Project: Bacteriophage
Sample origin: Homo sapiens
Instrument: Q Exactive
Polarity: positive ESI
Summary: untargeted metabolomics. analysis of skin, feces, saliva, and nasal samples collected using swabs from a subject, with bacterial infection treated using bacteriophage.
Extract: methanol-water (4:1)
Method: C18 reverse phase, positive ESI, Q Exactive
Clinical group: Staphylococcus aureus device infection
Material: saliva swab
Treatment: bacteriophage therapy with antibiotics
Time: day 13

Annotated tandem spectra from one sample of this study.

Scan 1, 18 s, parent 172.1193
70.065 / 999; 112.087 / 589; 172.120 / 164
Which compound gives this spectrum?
Likely formula C6H13N5O ([M+H]+, ion C6H14N5O+). Likely class: Carboxylic acids and derivatives.
Candidates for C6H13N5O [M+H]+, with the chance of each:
  Moroxydine, N=C(N=C(N)N)N1CCOCC1 0.27
  not listed 0.73
Peak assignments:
  70.065 C4H8N+
  112.087 C5H10N3+
  172.120 precursor

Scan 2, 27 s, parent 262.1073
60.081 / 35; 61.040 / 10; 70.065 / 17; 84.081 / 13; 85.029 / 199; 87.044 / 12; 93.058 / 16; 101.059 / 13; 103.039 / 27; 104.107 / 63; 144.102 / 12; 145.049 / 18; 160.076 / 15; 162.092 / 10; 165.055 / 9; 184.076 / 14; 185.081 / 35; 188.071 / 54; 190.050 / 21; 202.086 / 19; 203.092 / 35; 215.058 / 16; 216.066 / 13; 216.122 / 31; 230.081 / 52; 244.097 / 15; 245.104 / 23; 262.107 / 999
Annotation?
Composition C14H16NO4+; not identified further.
Peak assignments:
  60.081 C3H10N+
  70.065 C4H8N+
  84.081 C5H10N+
  85.029 C4H5O2+
  87.044 C4H7O2+
  101.059 C5H9O2+
  103.039 C4H7O3+
  145.049 C6H9O4+
  160.076 C10H10NO+
  162.092 C10H12NO+
  165.055 C9H9O3+
  184.076 C12H10NO+
  185.081 C9H13O4+
  188.071 C11H10NO2+
  190.050 C10H8NO3+
  202.086 C12H12NO2+
  216.066 C12H10NO3+
  230.081 C13H12NO3+
  244.097 C14H14NO3+
  245.104 C14H15NO3+•
  262.107 precursor

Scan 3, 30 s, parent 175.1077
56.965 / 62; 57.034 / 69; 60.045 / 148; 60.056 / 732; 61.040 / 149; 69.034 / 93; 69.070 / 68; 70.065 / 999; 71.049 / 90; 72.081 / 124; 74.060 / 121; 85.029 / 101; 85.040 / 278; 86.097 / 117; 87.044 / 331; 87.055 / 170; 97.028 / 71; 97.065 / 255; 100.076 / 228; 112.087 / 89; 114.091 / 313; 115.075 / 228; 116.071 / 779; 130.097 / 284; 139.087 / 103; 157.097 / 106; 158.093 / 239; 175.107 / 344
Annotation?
Likely formula C7H14N2O3 ([M+H]+, ion C7H15N2O3+).
Peak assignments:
  57.034 C3H5O+
  60.045 C2H6NO+
  69.034 C4H5O+
  69.070 C5H9+
  70.065 C4H8N+
  71.049 C4H7O+
  72.081 C4H10N+
  74.060 C3H8NO+
  85.029 C4H5O2+
  85.040 C3H5N2O+
  86.097 C5H12N+
  87.044 C4H7O2+
  87.055 C3H7N2O+
  97.028 C5H5O2+
  97.065 C6H9O+
  100.076 C5H10NO+
  114.091 C6H12NO+
  115.075 C6H11O2+
  116.071 C5H10NO2+
  139.087 C7H11N2O+
  157.097 C7H13N2O2+
  175.107 precursor
